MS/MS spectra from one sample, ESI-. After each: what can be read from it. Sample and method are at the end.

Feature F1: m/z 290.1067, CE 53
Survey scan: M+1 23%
Dominant (>30%) | 79.9578; 80.9657 [HO3S-]
Intermediate (5-30%) | 91.9908; 159.8443; 172.9117; 175.8893; 234.2369; 283.1418
Assignment: Ion formula C12H20NO5S-; adduct and structure open. It comes off at 163 s.

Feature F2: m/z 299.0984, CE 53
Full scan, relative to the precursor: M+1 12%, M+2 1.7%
Dominant (>30%) | 59.0138 [C2H3O2-]; 71.0139 [C3H3O2-]; 101.0258; 253.0927 [C9H17O8- (loss of CH2O2)]
Intermediate (5-30%) | 57.0345 [C3H5O-]; 91.9887; 91.9942; 133.9702; 161.0475; 299.0993 [precursor]
Assignment: Ion formula C10H19O10-; adduct and structure open. It comes off at 514 s.

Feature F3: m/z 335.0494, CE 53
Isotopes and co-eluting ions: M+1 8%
Dominant (>30%) | 69.0096 [C2HN2O-]; 167.0220 [C5H3N4O3-]
Intermediate (5-30%) | 70.9484; 74.0023; 84.9837; 91.9897; 96.0215; 124.0163; 217.0480 [C8H5N6O2-]; 316.6841
Assignment: Ion formula C10H7N8O6-; adduct and structure open. It comes off at 527 s.

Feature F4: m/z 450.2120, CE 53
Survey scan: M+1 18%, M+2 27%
Dominant (>30%) | 74.0250 [C2H4NO2-]; 101.0732; 200.1416; 414.2368 [C18H32N5O6- (loss of HCl)]
Intermediate (5-30%) | 58.0299 [C2H4NO-]; 84.0461 [C4H6NO-]; 115.0892; 129.1046; 137.0737 [C6H14ClO-]; 139.0891; 145.0637; 169.0996; 186.1254 [C8H16N3O2-]; 257.1628 [C11H21N4O3-]
Minor (<5%) | 73.0410 [C2H5N2O-]; 95.0260; 141.1050; 143.1202
Assignment: Likely formula C18H33N5O6 ([M+Cl]-, ion C18H33ClN5O6-). Class: Polypeptides. It comes off at 534 s.
Ranked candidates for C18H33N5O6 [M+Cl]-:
- 0.10 CCC(C)C(N)C(=O)NCC(=O)NC(C(=O)NC(C)C(=O)NCC(=O)O)C(C)C
- 0.08 CC(C)CC(N)C(=O)NCC(=O)NC(C(=O)NC(C)C(=O)NCC(=O)O)C(C)C (in silico)
- 0.82 something else

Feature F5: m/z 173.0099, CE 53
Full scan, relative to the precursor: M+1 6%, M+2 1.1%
Dominant (>30%) | 58.0298; 85.0300 [C4H5O2- (loss of C2O4)]
Intermediate (5-30%) | 61.9923; 70.0300; 91.9930; 96.0097; 111.0104; 114.0209; 129.0209; 155.0473
Minor (<5%) | 52.9757
Assignment: Likely formula C6H6O6 ([M-H]-, ion C6H5O6-). It comes off at 314 s.
Ranked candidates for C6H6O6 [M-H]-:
- 0.28 Aconitic acid, O=C(O)C=C(CC(=O)O)C(=O)O
- 0.72 something else

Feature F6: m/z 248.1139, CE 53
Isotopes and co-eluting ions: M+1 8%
Dominant (>30%) | 59.0137 [C2H3O2-]; 91.9896; 142.9519; 154.1381
Assignment: Ion formula C10H18NO6-; adduct and structure open. It comes off at 505 s.

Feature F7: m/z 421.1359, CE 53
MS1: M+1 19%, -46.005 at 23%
Dominant (>30%) | 212.0838 [C12H10N3O-]; 255.0894 [C13H11N4O2-]; 375.1322 [C17H19N4O6- (loss of CH2O2)]
Intermediate (5-30%) | 87.0454 [C4H7O2-]; 91.9927; 284.8693; 372.2542
Assignment: Ion formula C18H21N4O8-; adduct and structure open. Class: Pteridines and derivatives. It comes off at 295 s.

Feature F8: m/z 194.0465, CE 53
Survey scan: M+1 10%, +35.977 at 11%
Dominant (>30%) | 74.0249 [C2H4NO2-]; 93.0354 [C6H5O-]; 100.0050 [C3H2NO3- (loss of C6H6O)]
Intermediate (5-30%) | 79.9577; 82.0710; 91.9917
Assignment: Ion formula C9H8NO4-; adduct and structure open. Class: Carboxylic acids and derivatives. It comes off at 203 s.

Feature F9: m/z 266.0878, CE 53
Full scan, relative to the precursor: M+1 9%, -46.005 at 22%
Dominant (>30%) | 59.0138 [C2H3O2-]
Intermediate (5-30%) | 69.9106; 100.9876 [C3HO4-]; 103.1146; 119.0368 [C7H5NO-•]
Assignment: Ion formula C9H16NO8-; adduct and structure open. It comes off at 472 s.

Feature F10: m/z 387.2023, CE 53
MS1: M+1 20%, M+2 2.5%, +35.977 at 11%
Dominant (>30%) | 59.0139 [C2H3O2-]; 71.0141 [C3H3O2-]; 75.0091 [C2H3O3-]; 85.0300 [C4H5O2-]; 387.2030 [precursor]
Intermediate (5-30%) | 55.0189 [C3H3O-]; 57.0346 [C3H5O-]; 72.9935 [C2HO3-]; 79.9576; 87.0097 [C3H3O3-]; 91.9902; 113.0259; 135.1801; 166.8427; 170.9170; 224.2410
Assignment: Likely formula C19H32O8 ([M-H]-, ion C19H31O8-). It comes off at 144 s.

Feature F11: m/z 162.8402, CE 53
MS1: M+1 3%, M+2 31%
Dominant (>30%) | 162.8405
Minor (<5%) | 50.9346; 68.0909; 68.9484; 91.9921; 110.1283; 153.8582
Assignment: No confident match or formula. It comes off at 530 s.

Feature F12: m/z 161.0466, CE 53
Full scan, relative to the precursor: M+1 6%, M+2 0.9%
Dominant (>30%) | 57.0344 [C3H5O-]; 99.0461 [C5H7O2- (loss of CH2O3)]
Intermediate (5-30%) | 59.0138 [C2H3O2-]; 101.0255; 161.0469 [precursor]
Assignment: Likely formula C6H10O5 ([M-H]-, ion C6H9O5-). It comes off at 130 s.
Ranked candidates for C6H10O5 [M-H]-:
- 0.31 Meglutol, CC(O)(CC(=O)O)CC(=O)O
- 0.04 3-Hydroxyadipic acid, O=C(O)CCC(O)CC(=O)O
- 0.65 something else

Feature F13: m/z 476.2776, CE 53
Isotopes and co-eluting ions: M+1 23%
Dominant (>30%) | 78.9595 [O3P-]; 279.2330 [C18H31O2-]; 476.2788 [precursor]
Minor (<5%) | 52.9219; 62.9641
Assignment: [M-H]- of LPE 18:2, C23H44NO7P (rule-based lipid annotation). It comes off at 461 s.

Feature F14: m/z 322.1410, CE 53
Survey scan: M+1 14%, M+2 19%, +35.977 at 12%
Dominant (>30%) | 73.0410 [C2H5N2O-]; 74.0250 [C2H4NO2-]; 322.1416 [precursor]
Intermediate (5-30%) | 83.0256 [C3H3N2O-]; 84.9787; 91.9916; 278.1154 [C13H16N3O4- (loss of C2H4O)]
Assignment: Likely formula C15H21N3O5 ([M-H]-, ion C15H20N3O5-). It comes off at 596 s.
Ranked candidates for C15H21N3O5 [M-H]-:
- 0.17 Thr-Phe-Gly, CC(O)C(N)C(=O)NC(Cc1ccccc1)C(=O)NCC(=O)O
- 0.14 Gly-Phe-Thr, CC(O)C(NC(=O)C(Cc1ccccc1)NC(=O)CN)C(=O)O
- 0.69 something else

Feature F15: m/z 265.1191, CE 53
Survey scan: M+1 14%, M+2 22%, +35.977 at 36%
Dominant (>30%) | 73.0409 [C2H5N2O-]; 164.0724 [C9H10NO2-]
Intermediate (5-30%) | 72.0092 [C2H2NO2-]; 147.0466; 221.0944; 265.1195 [precursor]
Assignment: [M-H]- of C13H18N2O4: H-Thr-Phe-OH, CC(O)C(N)C(=O)NC(Cc1ccccc1)C(=O)O, or an isomer much like it. Class: Carboxylic acids and derivatives. It comes off at 547 s.
Ranked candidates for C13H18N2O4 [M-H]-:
- 0.93 H-Thr-Phe-OH, CC(O)C(N)C(=O)NC(Cc1ccccc1)C(=O)O
- 0.07 something else

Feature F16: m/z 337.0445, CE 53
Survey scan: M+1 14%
Dominant (>30%) | 78.9594 [O3P-]
Intermediate (5-30%) | 110.9870; 111.0214 [C2H8O3P-]; 337.0456 [precursor]
Assignment: Likely formula C10H15N2O9P ([M-H]-, ion C10H14N2O9P-). Class: Pyrimidine nucleotides. It comes off at 614 s.
Ranked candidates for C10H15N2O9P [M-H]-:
- 0.48 COP(=O)(O)OCC1OC(n2ccc(=O)[nH]c2=O)C(O)C1O
- 0.03 COP(=O)(O)OC1C(CO)OC(n2ccc(=O)[nH]c2=O)C1O
- 0.49 something else

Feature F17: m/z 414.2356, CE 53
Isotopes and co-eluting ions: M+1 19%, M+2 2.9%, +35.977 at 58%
Dominant (>30%) | 74.0250 [C2H4NO2-]; 101.0731 [C4H9N2O-]; 200.1414 [C9H18N3O2-]; 414.2367 [precursor]
Intermediate (5-30%) | 58.0298 [C2H4NO-]; 73.0410 [C2H5N2O-]; 84.0461 [C4H6NO-]; 91.9928; 95.0260 [C4H3N2O-]; 115.0890; 125.0735; 129.1048; 139.0891; 141.1046; 145.0631; 169.0995; 186.1257 [C8H16N3O2-]
Minor (<5%) | 82.0179; 87.0573 [C3H7N2O-]; 88.0409 [C3H6NO2-]; 96.0333; 127.0531; 137.0733; 267.1828 [C13H23N4O2-]
Assignment: Likely formula C18H33N5O6 ([M-H]-, ion C18H32N5O6-). Class: Polypeptides. It comes off at 534 s.
Ranked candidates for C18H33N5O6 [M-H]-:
- 0.15 CCC(C)C(N)C(=O)NCC(=O)NC(C(=O)NC(C)C(=O)NCC(=O)O)C(C)C
- 0.07 CC(NC(=O)C(N)C(C)C)C(=O)NC(C(=O)NC(C)C(=O)NCC(=O)O)C(C)C
- 0.03 CC(C)CC(N)C(=O)NCC(=O)NC(C(=O)NC(C)C(=O)NCC(=O)O)C(C)C (in silico)
- 0.75 something else

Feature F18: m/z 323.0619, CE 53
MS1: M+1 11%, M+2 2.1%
Dominant (>30%) | 73.0297 [C3H5O2-]; 117.0209
Intermediate (5-30%) | 99.0098 [C4H3O3-]
Assignment: Ion formula C11H15O11-; adduct and structure open. Another ion of the same compound would help confirm this. It comes off at 124 s.

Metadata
MS platform: Thermo Q Exactive Orbitrap
Run type: pooled QC
Run details: sample source: Quality Control; treatment group: Quality Control; chromatography: HILIC; Merck SeQuant ZIC-HILIC (150 x 2.1 mm, 5 µm); material: Duodenum
Title: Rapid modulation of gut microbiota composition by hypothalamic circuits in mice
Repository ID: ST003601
